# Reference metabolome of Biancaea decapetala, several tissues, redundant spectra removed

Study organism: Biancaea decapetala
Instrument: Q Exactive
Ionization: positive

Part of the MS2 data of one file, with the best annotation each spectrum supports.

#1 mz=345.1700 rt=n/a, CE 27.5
81.0706 41 = C6H9+, 91.0547 51 = C7H7+, 103.0546 93 = C8H7+,
131.0495 171 = C9H7O+, 137.0599 475 = C8H9O2+, 146.0602 51,
151.0756 118 = C9H11O2+, 163.0755 409 = C10H11O2+, 174.0552 44,
175.0757 43 = C11H11O2+, 177.0912 999 = C11H13O2+, 195.1018 93 = C11H15O3+,
221.1165 72, 327.1291 54
Interpretation: C20H25O5+; most likely C20H24O5 as [M+H]+. No structure assigned.

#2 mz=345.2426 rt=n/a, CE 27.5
79.0551 168 = C6H7+, 81.0706 340 = C6H9+, 83.0499 141 = C5H7O+,
91.0549 172 = C7H7+, 93.0705 333 = C7H9+, 95.0861 321 = C7H11+,
105.0703 246 = C8H9+, 107.0860 477 = C8H11+, 109.1015 208 = C8H13+,
119.0858 240 = C9H11+, 121.1015 381 = C9H13+, 131.0859 194 = C10H11+,
133.1015 200 = C10H13+, 135.0807 469 = C9H11O+, 135.1168 190 = C10H15+,
145.1014 280 = C11H13+, 147.1169 232 = C11H15+, 149.0962 159 = C10H13O+,
149.1328 364 = C11H17+, 159.1167 195 = C12H15+, 161.1328 141 = C12H17+,
173.1325 146 = C13H17+, 187.1482 156 = C14H19+, 257.2267 212 = C19H29+ (C3H4O3 lost),
267.2112 146 = C20H27+ (C2H6O3 lost), 285.2213 825 = C20H29O+ (C2H4O2 lost), 303.2319 999 = C20H31O2+ (C2H2O lost),
345.2426 188 = precursor
Interpretation: Ion formula C22H33O3+; adduct and structure open.

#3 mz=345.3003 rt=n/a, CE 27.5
55.0551 252 = C4H7+, 67.0551 436 = C5H7+, 69.0342 94 = C4H5O+,
69.0708 486 = C5H9+, 79.0550 230 = C6H7+, 81.0706 999 = C6H9+,
83.0863 244 = C6H11+, 85.0656 131 = C5H9O+, 91.0547 180 = C7H7+,
93.0705 513 = C7H9+, 95.0861 941 = C7H11+, 97.1017 179 = C7H13+,
105.0704 214 = C8H9+, 107.0861 375 = C8H11+, 109.0650 88 = C7H9O+,
109.1015 441 = C8H13+, 111.1170 133 = C8H15+, 119.0859 218 = C9H11+,
121.1016 242 = C9H13+, 123.1172 366 = C9H15+, 133.1013 183 = C10H13+,
135.1168 184 = C10H15+, 137.1329 122 = C10H17+, 147.1171 122 = C11H15+,
149.1328 317 = C11H17+, 161.1330 99 = C12H17+, 163.1485 138 = C12H19+,
291.2684 122 = C20H35O+ (3 H2O lost)
Interpretation: Ion formula C20H41O4+; adduct and structure open.
